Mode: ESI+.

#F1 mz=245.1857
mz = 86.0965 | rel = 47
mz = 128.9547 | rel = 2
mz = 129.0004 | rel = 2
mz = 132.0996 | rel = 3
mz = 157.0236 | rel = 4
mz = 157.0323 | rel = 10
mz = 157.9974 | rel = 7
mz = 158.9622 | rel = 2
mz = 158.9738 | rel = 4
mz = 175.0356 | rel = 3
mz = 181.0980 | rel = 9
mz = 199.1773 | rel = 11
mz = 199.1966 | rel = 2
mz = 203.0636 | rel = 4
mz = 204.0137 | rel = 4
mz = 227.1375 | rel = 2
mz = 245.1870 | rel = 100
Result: Likely formula C12H24N2O3 ([M+H]+, ion C12H25N2O3+). Class: Carboxylic acids and derivatives. Estimated probability 0.96. tR 9.9 min.
Peak assignments: m/z 86.0965 C5H12N+; m/z 245.1870 C12H25N2O3+ precursor
Chance of each structure for C12H24N2O3 [M+H]+: Leucylleucine, CC(C)CC(N)C(=O)NC(CC(C)C)C(=O)O: 0.08; H-Leu-Ile-OH, CCC(C)C(NC(=O)C(N)CC(C)C)C(=O)O: 0.05; H-Ile-Leu-OH, CCC(C)C(N)C(=O)NC(CC(C)C)C(=O)O: 0.03; other: 0.84

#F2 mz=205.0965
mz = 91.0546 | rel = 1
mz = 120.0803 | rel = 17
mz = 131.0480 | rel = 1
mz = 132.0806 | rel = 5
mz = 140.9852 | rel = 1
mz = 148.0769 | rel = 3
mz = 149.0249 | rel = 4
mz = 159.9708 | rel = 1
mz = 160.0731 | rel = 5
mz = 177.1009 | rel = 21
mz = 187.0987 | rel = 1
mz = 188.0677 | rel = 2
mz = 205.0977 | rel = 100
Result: Likely formula C11H12N2O2 ([M+H]+, ion C11H13N2O2+). Class: Carboxylic acids and derivatives. Estimated probability 0.85. tR 10.6 min.
Peak assignments: m/z 91.0546 C7H7+; m/z 120.0803 C8H10N+ (C3H3NO2 lost); m/z 131.0480 C9H7O+ (C2H6N2O lost); m/z 132.0806 C9H10N+ (C2H3NO2 lost); m/z 148.0769 C9H10NO+ (C2H3NO lost); m/z 177.1009 C10H13N2O+ (CO lost); m/z 205.0977 C11H13N2O2+ precursor
Chance of each structure for C11H12N2O2 [M+H]+: O=C1CNC(=O)C(Cc2ccccc2)N1: 0.08; N-(2-oxo-4-phenylpyrrolidin-3-yl)formamide, O=CNC1C(=O)NCC1c1ccccc1: 0.03; other: 0.89

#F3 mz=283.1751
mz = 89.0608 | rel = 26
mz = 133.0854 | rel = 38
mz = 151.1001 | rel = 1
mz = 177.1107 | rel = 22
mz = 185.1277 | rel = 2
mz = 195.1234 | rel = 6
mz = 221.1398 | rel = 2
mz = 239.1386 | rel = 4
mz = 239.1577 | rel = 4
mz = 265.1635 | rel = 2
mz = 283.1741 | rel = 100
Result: Hexaethylene glycol, C12H26O7, [M+H]+, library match (level 2). SMILES OCCOCCOCCOCCOCCOCCO. Belongs to Organooxygen compounds. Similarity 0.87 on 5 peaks. tR 10.9 min.
Peak assignments: m/z 89.0608 C4H9O2+ (*CCOCCO); m/z 133.0854 C6H13O3+ (*CCOCCOCCO); m/z 177.1107 C8H17O4+ (*CCOCCOCCOCCO); m/z 195.1234 C8H19O5+ (*OCCOCCOCCOCCO); m/z 283.1741 C12H27O7+ precursor

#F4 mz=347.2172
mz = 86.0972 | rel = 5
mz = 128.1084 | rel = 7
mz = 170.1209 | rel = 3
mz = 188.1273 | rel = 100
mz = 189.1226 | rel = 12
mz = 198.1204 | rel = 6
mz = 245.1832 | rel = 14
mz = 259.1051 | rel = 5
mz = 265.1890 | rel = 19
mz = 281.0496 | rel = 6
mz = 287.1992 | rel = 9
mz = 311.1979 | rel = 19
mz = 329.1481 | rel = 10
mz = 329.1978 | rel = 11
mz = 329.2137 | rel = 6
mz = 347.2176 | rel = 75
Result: Likely formula C16H30N2O6 ([M+H]+, ion C16H31N2O6+). Class: Carboxylic acids and derivatives. Estimated probability 0.96. tR 11.0 min.
Peak assignments: m/z 86.0972 C5H12N+; m/z 128.1084 C7H14NO+; m/z 188.1273 C9H18NO3+; m/z 189.1226 C8H17N2O3+; m/z 265.1890 C15H25N2O2+ (CH6O4 lost); m/z 287.1992 C14H27N2O4+ (C2H4O2 lost); m/z 311.1979 C16H27N2O4+ (2 H2O lost); m/z 347.2176 C16H31N2O6+ precursor

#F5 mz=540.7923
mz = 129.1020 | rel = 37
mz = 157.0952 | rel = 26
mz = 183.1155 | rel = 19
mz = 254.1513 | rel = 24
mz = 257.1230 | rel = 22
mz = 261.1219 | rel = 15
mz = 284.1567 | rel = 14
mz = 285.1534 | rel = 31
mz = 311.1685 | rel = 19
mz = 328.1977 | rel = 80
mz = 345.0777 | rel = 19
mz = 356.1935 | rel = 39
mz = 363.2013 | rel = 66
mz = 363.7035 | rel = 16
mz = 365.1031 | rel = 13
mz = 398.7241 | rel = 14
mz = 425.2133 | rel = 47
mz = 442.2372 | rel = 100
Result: Not annotated. tR 11.1 min.

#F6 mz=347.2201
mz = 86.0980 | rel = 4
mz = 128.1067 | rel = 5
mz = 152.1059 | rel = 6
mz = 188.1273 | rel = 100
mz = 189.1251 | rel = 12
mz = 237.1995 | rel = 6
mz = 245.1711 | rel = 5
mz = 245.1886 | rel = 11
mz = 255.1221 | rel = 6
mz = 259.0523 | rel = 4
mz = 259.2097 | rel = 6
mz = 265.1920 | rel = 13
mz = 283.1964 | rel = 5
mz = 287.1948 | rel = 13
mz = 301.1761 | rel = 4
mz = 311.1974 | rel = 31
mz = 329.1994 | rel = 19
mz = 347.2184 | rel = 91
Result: Likely formula C16H30N2O6 ([M+H]+, ion C16H31N2O6+). Class: Carboxylic acids and derivatives. Estimated probability 0.96. tR 11.5 min.
Peak assignments: m/z 128.1067 C7H14NO+; m/z 152.1059 C9H14NO+; m/z 188.1273 C9H18NO3+; m/z 189.1251 C8H17N2O3+; m/z 255.1221 C13H19O5+ (C3H12N2O lost); m/z 265.1920 C15H25N2O2+ (CH6O4 lost); m/z 287.1948 C14H27N2O4+ (C2H4O2 lost); m/z 311.1974 C16H27N2O4+ (2 H2O lost); m/z 347.2184 C16H31N2O6+ precursor

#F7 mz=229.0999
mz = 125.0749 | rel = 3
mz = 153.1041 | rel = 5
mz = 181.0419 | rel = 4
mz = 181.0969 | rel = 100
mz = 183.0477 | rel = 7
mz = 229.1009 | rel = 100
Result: Likely formula C10H16N2O2S ([M+H]+, ion C10H17N2O2S+). Class: Carboxylic acids and derivatives. Estimated probability 0.95. tR 11.6 min.
Peak assignments: m/z 181.0419 C8H9N2OS+ (C2H8O lost); m/z 181.0969 C9H13N2O2+ (CH4S lost); m/z 183.0477 C9H11O2S+ (CH6N2 lost); m/z 229.1009 C10H17N2O2S+ precursor
Chance of each structure for C10H16N2O2S [M+H]+: cyclo(methionylpropyl), CSCCC1NC(=O)C2CCCN2C1=O: 0.47; other: 0.53

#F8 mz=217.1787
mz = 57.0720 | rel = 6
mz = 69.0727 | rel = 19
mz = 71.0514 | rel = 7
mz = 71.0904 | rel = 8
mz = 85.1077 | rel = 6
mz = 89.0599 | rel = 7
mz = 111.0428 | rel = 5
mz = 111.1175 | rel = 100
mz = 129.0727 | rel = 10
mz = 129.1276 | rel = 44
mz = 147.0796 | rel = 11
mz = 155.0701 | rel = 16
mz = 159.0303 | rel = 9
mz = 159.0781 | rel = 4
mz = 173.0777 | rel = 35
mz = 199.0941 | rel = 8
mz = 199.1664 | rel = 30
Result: Likely formula C12H24O3 ([M+H]+, ion C12H25O3+). Estimated probability 0.95. tR 11.8 min.
Peak assignments: m/z 111.1175 C8H15+; m/z 129.1276 C8H17O+ (C4H8O2 lost)
Chance of each structure for C12H24O3 [M+H]+: CC(C)C(=O)OCC(C)(C)C(O)C(C)C: 0.20; 3-hydroxy-2,4,4-trimethylpentyl 2-methylpropanoate, CC(C)C(=O)OCC(C)C(O)C(C)(C)C: 0.03; Propanoic acid, 2-methyl-, 2-ethyl-3-hydroxyhexyl ester, CCCC(O)C(CC)COC(=O)C(C)C: 0.03; other: 0.74

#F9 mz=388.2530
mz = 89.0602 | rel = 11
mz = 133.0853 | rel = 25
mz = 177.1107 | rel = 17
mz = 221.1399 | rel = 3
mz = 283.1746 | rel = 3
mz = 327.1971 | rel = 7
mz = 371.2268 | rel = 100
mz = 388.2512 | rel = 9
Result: C16H34O9, seen as [M+NH4]+; assigned to Octaethylene glycol, OCCOCCOCCOCCOCCOCCOCCOCCO. Class: Organooxygen compounds. Estimated probability 0.90. tR 11.8 min.
Peak assignments: m/z 89.0602 C4H9O2+ (*CCOCCO); m/z 133.0853 C6H13O3+ (*CCOCCOCCO); m/z 177.1107 C8H17O4+ (*CCOCCOCCOCCO); m/z 371.2268 C16H35O9+ (NH3 lost); m/z 388.2512 C16H38NO9+ precursor
Chance of each structure for C16H34O9 [M+NH4]+: Octaethylene glycol, OCCOCCOCCOCCOCCOCCOCCOCCO: 0.90; other: 0.10

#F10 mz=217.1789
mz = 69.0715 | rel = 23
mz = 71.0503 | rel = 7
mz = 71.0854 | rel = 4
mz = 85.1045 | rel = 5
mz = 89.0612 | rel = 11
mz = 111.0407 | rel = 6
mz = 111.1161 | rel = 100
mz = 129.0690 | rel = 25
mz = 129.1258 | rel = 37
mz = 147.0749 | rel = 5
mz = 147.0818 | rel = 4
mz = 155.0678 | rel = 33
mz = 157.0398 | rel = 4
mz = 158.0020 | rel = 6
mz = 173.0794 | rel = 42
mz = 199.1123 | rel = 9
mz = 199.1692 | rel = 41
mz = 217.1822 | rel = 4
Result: Likely formula C12H24O3 ([M+H]+, ion C12H25O3+). Estimated probability 0.94. tR 12.6 min.
Peak assignments: m/z 71.0503 C4H7O+; m/z 71.0854 C5H11+; m/z 111.1161 C8H15+; m/z 129.1258 C8H17O+ (C4H8O2 lost); m/z 199.1692 C12H23O2+ (H2O lost); m/z 217.1822 C12H25O3+ precursor
Chance of each structure for C12H24O3 [M+H]+: CC(C)C(=O)OCC(C)(C)C(O)C(C)C: 0.20; 3-hydroxy-2,4,4-trimethylpentyl 2-methylpropanoate, CC(C)C(=O)OCC(C)C(O)C(C)(C)C: 0.03; Propanoic acid, 2-methyl-, 2-ethyl-3-hydroxyhexyl ester, CCCC(O)C(CC)COC(=O)C(C)C: 0.03; other: 0.74

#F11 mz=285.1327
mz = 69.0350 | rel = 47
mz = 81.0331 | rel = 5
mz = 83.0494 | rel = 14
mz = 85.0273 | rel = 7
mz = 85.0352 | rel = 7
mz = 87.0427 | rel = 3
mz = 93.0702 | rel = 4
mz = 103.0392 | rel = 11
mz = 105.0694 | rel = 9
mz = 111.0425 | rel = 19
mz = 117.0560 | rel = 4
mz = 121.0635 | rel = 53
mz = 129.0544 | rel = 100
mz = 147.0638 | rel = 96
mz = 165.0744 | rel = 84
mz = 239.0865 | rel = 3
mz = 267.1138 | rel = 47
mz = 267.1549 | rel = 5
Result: Likely formula C14H20O6 ([M+H]+, ion C14H21O6+). Estimated probability 0.99. tR 12.6 min.
Peak assignments: m/z 69.0350 C4H5O+; m/z 81.0331 C5H5O+; m/z 83.0494 C5H7O+; m/z 85.0273 C4H5O2+; m/z 93.0702 C7H9+; m/z 103.0392 C4H7O3+; m/z 105.0694 C8H9+; m/z 111.0425 C6H7O2+; m/z 117.0560 C5H9O3+; m/z 121.0635 C8H9O+; m/z 129.0544 C6H9O3+; m/z 147.0638 C6H11O4+; m/z 165.0744 C6H13O5+

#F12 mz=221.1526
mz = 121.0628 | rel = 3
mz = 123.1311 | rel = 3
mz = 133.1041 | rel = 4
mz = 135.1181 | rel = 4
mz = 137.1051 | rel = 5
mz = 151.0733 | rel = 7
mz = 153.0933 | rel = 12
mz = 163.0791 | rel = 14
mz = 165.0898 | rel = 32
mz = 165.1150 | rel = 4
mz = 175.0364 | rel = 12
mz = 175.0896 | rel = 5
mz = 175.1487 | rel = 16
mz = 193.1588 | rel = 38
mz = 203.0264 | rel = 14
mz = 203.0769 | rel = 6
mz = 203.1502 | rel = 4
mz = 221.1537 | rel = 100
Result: Ion formula C14H21O2+; adduct and structure open. Estimated probability 0.94. tR 12.6 min.
Peak assignments: m/z 135.1181 C10H15+ (C4H6O2 lost); m/z 165.0898 C10H13O2+ (C4H8 lost); m/z 175.1487 C13H19+ (CH2O2 lost); m/z 193.1588 C13H21O+ (CO lost); m/z 221.1537 C14H21O2+ precursor

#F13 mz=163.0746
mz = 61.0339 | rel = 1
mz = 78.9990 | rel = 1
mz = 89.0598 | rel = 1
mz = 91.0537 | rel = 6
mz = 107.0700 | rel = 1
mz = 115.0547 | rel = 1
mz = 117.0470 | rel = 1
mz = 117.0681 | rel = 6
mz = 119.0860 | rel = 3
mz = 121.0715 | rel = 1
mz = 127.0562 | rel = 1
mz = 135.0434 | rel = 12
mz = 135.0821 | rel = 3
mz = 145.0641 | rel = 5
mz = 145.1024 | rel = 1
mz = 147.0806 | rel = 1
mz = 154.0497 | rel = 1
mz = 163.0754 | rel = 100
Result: Ion formula C10H11O2+; adduct and structure open. Estimated probability 1.00. tR 12.7 min.
Peak assignments: m/z 91.0537 C7H7+ (C3H4O2 lost); m/z 115.0547 C9H7+ (CH4O2 lost); m/z 119.0860 C9H11+ (CO2 lost); m/z 135.0434 C8H7O2+ (C2H4 lost); m/z 145.0641 C10H9O+ (H2O lost); m/z 163.0754 C10H11O2+ precursor

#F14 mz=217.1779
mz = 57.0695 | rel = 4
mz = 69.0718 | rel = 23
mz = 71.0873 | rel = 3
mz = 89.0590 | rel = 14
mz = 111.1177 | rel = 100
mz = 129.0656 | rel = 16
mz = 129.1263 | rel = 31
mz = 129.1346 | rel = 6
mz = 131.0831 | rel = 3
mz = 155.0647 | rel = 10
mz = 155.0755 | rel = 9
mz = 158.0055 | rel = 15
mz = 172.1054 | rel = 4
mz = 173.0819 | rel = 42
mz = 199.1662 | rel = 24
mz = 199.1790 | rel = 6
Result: Likely formula C12H24O3 ([M+H]+, ion C12H25O3+). Estimated probability 0.93. tR 13.0 min.
Peak assignments: m/z 57.0695 C4H9+; m/z 111.1177 C8H15+; m/z 129.1263 C8H17O+ (C4H8O2 lost)
Chance of each structure for C12H24O3 [M+H]+: CC(C)C(=O)OCC(C)(C)C(O)C(C)C: 0.20; 3-hydroxy-2,4,4-trimethylpentyl 2-methylpropanoate, CC(C)C(=O)OCC(C)C(O)C(C)(C)C: 0.03; Propanoic acid, 2-methyl-, 2-ethyl-3-hydroxyhexyl ester, CCCC(O)C(CC)COC(=O)C(C)C: 0.03; other: 0.74

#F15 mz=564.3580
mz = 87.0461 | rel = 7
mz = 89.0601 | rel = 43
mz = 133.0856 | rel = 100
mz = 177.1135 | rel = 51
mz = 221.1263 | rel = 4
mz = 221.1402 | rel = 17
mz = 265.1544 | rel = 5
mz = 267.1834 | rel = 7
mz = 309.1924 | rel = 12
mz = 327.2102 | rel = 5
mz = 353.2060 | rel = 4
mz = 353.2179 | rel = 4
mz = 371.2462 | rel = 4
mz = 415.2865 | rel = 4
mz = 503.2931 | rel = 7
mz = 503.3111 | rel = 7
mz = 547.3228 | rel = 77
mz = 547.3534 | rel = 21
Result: Ion formula C24H54NO13+; adduct and structure open. Class: Organooxygen compounds. Estimated probability 1.00. tR 13.0 min.
Peak assignments: m/z 89.0601 C4H9O2+; m/z 133.0856 C6H13O3+; m/z 177.1135 C8H17O4+; m/z 221.1402 C10H21O5+; m/z 309.1924 C14H29O7+; m/z 503.3111 C22H47O12+ (C2H7NO lost)

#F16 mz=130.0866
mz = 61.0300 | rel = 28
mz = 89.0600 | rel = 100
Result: Ion formula C6H12NO2+; adduct and structure open. Estimated probability 1.00. tR 13.1 min.
Peak assignments: m/z 89.0600 C4H9O2+ (C2H3N lost)

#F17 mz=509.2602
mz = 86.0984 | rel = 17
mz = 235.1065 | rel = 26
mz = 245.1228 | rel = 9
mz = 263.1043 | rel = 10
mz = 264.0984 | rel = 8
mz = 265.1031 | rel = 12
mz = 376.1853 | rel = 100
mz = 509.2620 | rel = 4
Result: Likely formula C24H36N4O8 ([M+H]+, ion C24H37N4O8+). Class: Polypeptides. Estimated probability 0.92. tR 13.4 min.
Peak assignments: m/z 235.1065 C12H15N2O3+; m/z 245.1228 C9H17N4O4+; m/z 264.0984 C12H14N3O4+; m/z 376.1853 C19H26N3O5+; m/z 509.2620 C24H37N4O8+ precursor

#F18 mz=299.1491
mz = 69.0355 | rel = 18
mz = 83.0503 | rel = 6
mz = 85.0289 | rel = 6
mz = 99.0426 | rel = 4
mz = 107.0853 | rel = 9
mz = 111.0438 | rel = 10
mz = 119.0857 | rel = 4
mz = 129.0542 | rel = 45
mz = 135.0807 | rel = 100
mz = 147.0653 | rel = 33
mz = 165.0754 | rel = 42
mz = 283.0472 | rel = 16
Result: Likely formula C15H22O6 ([M+H]+, ion C15H23O6+). Estimated probability 0.93. tR 13.6 min.
Peak assignments: m/z 83.0503 C5H7O+; m/z 85.0289 C4H5O2+; m/z 107.0853 C8H11+; m/z 111.0438 C6H7O2+; m/z 119.0857 C9H11+; m/z 129.0542 C6H9O3+; m/z 135.0807 C9H11O+; m/z 147.0653 C6H11O4+; m/z 165.0754 C6H13O5+
Chance of each structure for C15H22O6 [M+H]+: Cc1ccc(C2OC(CO)C(O)C(C(O)CO)O2)cc1C: 0.07; CCC1(c2ccccc2)OC(C(O)CO)C(C(O)CO)O1: 0.03; other: 0.90

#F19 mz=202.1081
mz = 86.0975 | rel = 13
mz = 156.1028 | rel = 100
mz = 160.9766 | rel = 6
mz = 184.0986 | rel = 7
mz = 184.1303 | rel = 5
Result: Ion formula C9H16NO4+; adduct and structure open. Class: Carboxylic acids and derivatives. Estimated probability 1.00. tR 13.7 min.
Peak assignments: m/z 86.0975 C5H12N+; m/z 156.1028 C8H14NO2+ (CH2O2 lost); m/z 184.0986 C9H14NO3+ (H2O lost)

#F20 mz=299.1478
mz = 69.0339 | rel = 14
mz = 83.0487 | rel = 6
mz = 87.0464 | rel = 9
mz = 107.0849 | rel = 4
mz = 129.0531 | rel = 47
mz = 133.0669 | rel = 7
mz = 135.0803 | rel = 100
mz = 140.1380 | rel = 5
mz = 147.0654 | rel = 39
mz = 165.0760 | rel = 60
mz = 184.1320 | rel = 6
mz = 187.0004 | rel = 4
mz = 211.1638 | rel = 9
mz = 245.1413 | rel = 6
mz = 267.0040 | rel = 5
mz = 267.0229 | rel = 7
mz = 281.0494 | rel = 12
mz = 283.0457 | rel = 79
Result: Likely formula C15H22O6 ([M+H]+, ion C15H23O6+). Estimated probability 0.91. tR 13.8 min.
Peak assignments: m/z 69.0339 C4H5O+; m/z 83.0487 C5H7O+; m/z 107.0849 C8H11+; m/z 129.0531 C6H9O3+; m/z 135.0803 C9H11O+; m/z 147.0654 C6H11O4+; m/z 165.0760 C6H13O5+
Chance of each structure for C15H22O6 [M+H]+: Cc1ccc(C2OC(CO)C(O)C(C(O)CO)O2)cc1C: 0.07; CCC1(c2ccccc2)OC(C(O)CO)C(C(O)CO)O1: 0.03; other: 0.90

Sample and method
Acquired on: TripleTOF 5600
Treatment: 5.13 M NaCl
Method: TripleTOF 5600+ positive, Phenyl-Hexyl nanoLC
Material: culture medium
Run type: medium control
Project: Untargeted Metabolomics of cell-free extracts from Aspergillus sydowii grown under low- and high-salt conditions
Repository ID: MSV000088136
